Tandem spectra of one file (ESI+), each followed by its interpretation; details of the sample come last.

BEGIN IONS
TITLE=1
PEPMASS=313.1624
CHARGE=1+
73.066 4 C4H9O+
85.029 2 C4H5O2+
101.060 5 C5H9O2+
105.071 3 C8H9+
111.045 19 C6H7O2+
113.060 3 C6H9O2+
115.076 4 C6H11O2+
117.055 6 C5H9O3+
129.055 3 C6H9O3+
135.080 2 C9H11O+
139.076 5 C8H11O2+
145.050 4 C6H9O4+
145.086 3 C7H13O3+
147.044 4 C9H7O2+
153.055 3 C8H9O3+
155.070 2 C8H11O3+
163.076 2 C10H11O2+
166.123 5
169.050 3 C8H9O4+
171.065 18 C8H11O4+
179.034 3
181.086 5
208.134 4
213.074 2 C8H14NaO5+
221.044 3
223.058 3
225.160 4
231.065 3
239.052 3
241.068 6 C9H14NaO6+ loss of C5H12
241.104 9
258.112 4
267.171 10
269.154 3
311.110 5
313.162 100 C14H26NaO6+ (precursor)
END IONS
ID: Ion C14H26NaO6+, likely [M+Na]+ of C14H26O6; structure open. RT = 288 s

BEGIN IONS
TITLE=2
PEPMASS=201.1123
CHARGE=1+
57.035 3
67.055 6 C5H7+
69.035 12 C4H5O+
69.071 2
71.050 4 C4H7O+
72.082 2
73.029 3
73.066 37 C4H9O+
74.069 2
83.050 17 C5H7O+
85.029 3
85.066 2
86.061 2
87.045 100 C4H7O2+
88.048 4
89.061 2
101.024 28 C4H5O3+
101.060 31 C5H9O2+
109.029 2
111.045 52 C6H7O2+ loss of C4H10O2
112.048 5
113.060 2
115.076 3
127.076 2
128.951 5
129.055 70 C6H9O3+ loss of C4H8O
130.058 5
139.076 5 C8H11O2+ loss of C2H6O2
141.091 27 C8H13O2+ loss of C2H4O2
142.095 3
146.961 3
155.070 4
158.962 2
167.107 3
199.097 28
201.113 55 C10H17O4+ (precursor)
END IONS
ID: Composition C10H17O4+; not identified further. RT = 288 s.
Chance of each structure for C10H16O4 [M+H]+: 1,6-dioxacyclododecane-7,12-dione, O=C1CCCCC(=O)OCCCCO1 (0.10); something else (0.90)

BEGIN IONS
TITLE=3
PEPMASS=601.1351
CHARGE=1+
70.066 2
73.066 1
86.097 2
115.076 2
117.055 2
151.039 2
151.110 1
190.085 1
191.071 4
205.084 1
211.114 1
217.049 2
259.060 72 C14H11O5+
260.064 8
271.135 1
301.071 100 C16H13O6+
302.074 19
303.076 1
311.110 5
313.162 6
352.155 1
399.041 1
415.012 1
468.163 1
542.201 1
554.994 1
END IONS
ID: Composition C32H25O12+; not identified further. RT = 288 s

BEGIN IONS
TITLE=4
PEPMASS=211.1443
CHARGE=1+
57.035 1
69.035 3 C4H5O+
69.071 2 C5H9+
70.066 15 C4H8N+
72.082 2 C4H10N+
73.066 4 C4H9O+
86.097 35 C5H12N+
87.100 2
88.076 2 C4H10NO+
91.055 4 C7H7+
93.071 2 C7H9+
97.029 2 C5H5O2+
98.061 6 C5H8NO+
109.065 1 C7H9O+
111.045 6 C6H7O2+
111.081 1
113.060 3 C6H9O2+ loss of C5H10N2
114.092 1 C6H12NO+ loss of C5H7NO
127.039 3
135.081 3 C9H11O+ loss of C2H8N2O
139.039 9
141.055 7
151.076 2 C9H11O2+ loss of C2H8N2
152.107 1
153.018 17
153.055 5
154.021 2
155.154 1
157.049 3
171.114 1
183.150 10 C10H19N2O+ loss of CO
185.081 1
193.049 1
194.081 2
209.131 2
211.144 100 C11H19N2O2+ (precursor)
END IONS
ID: Composition C11H19N2O2+; not identified further. RT = 294 s

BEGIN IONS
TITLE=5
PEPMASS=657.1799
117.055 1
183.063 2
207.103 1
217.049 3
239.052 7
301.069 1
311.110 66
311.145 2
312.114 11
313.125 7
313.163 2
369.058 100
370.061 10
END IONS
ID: No annotation. RT = 296 s

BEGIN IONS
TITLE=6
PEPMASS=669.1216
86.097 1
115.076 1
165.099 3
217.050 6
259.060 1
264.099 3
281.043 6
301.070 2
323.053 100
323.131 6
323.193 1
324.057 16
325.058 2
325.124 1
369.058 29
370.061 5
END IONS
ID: Unassigned. RT = 297 s

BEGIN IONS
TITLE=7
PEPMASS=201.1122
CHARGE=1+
57.035 2
67.055 2
69.034 4 C4H5O+
69.071 2
71.050 3
73.029 4
73.066 41 C4H9O+
74.069 2
83.050 20 C5H7O+
83.086 2
85.029 3
87.045 10 C4H7O2+
95.086 3
101.024 32 C4H5O3+
101.060 44 C5H9O2+
102.064 2
109.029 2
111.045 46 C6H7O2+ loss of C4H10O2
112.048 3
113.060 2
119.086 2
127.076 2
128.951 6
129.055 100 C6H9O3+ loss of C4H8O
130.059 7
135.946 2
139.076 7 C8H11O2+ loss of C2H6O2
141.091 28 C8H13O2+ loss of C2H4O2
142.095 3
142.159 3
144.081 3
146.961 4
155.070 5 C8H11O3+ loss of C2H6O
158.961 2
199.096 2
201.112 49 C10H17O4+ (precursor)
END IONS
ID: Composition C10H17O4+; not identified further. RT = 299 s.
Chance of each structure for C10H16O4 [M+H]+: 1,6-dioxacyclododecane-7,12-dione, O=C1CCCCC(=O)OCCCCO1 (0.10); something else (0.90)

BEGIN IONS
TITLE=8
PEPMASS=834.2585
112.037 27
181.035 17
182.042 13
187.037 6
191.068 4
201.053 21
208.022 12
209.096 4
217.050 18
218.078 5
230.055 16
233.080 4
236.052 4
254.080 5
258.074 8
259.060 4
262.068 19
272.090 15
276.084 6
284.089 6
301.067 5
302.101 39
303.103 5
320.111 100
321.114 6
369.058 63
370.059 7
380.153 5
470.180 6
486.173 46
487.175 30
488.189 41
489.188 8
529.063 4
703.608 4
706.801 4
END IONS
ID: Unassigned. RT = 299 s

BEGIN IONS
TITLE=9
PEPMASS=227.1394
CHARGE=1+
61.012 4
69.034 4 C4H5O+
69.071 3 C5H9+
73.066 10 C4H9O+
83.050 7 C5H7O+
83.086 5 C6H11+
86.061 17 C4H8NO+
86.097 77 C5H12N+
87.101 5
101.024 6 C4H5O3+
101.060 16 C5H9O2+
109.065 3
109.102 4 C8H13+
111.044 3 C6H7O2+
114.055 8 C5H8NO2+
114.092 3 C6H12NO+
115.076 7 C6H11O2+
121.102 6 C9H13+
123.081 4 C8H11O+
128.107 4 C7H14NO+ loss of C4H5NO2
128.951 4
129.055 5 C6H9O3+ loss of C5H10N2
135.081 4 C9H11O+ loss of C2H8N2O2
145.050 3
153.055 4 C8H9O3+ loss of C3H10N2
153.139 4 C9H17N2+ loss of C2H2O3
163.112 3
163.940 12
169.086 5 C9H13O3+ loss of C2H6N2
181.134 8 C10H17N2O+ loss of CH2O2
181.951 12
182.118 8 C10H16NO2+ loss of CH3NO
182.154 4
199.145 5 C10H19N2O2+ loss of CO
204.966 8
227.139 100 C11H19N2O3+ (precursor)
END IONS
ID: Ion C11H19N2O3+, likely [M+H]+ of C11H18N2O3; structure open. RT = 302 s

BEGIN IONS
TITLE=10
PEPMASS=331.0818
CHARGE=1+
73.066 1
101.060 1
105.071 5 C8H9+
115.076 4
117.055 2
143.071 1
191.987 3
209.997 2
259.060 10 C14H11O5+ loss of C3H4O2
260.063 2
277.107 2
287.055 100 C15H11O6+ loss of C2H4O
288.059 20
289.062 2
313.070 4 C17H13O6+ loss of H2O
314.074 1
331.081 77 C17H15O7+ (precursor)
END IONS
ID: The ion is best explained as C17H15O7+. RT = 304 s

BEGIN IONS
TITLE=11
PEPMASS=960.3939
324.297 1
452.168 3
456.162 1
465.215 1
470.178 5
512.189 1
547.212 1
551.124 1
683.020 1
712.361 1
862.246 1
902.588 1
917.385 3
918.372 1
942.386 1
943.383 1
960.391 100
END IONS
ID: No confident match or formula. RT = 307 s

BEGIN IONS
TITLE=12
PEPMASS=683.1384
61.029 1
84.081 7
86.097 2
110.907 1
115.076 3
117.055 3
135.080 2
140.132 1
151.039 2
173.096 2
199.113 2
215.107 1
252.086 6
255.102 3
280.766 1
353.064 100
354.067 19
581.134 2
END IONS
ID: Unknown. RT = 307 s

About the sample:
Organism: Fusarium fujikuroi
Acquired on: Q Exactive
Material: culture extract
Medium: low-nitrogen ICI medium (6 mM NH4NO3)
Treatment: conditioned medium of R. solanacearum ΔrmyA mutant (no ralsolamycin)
Title: Fusarium
MassIVE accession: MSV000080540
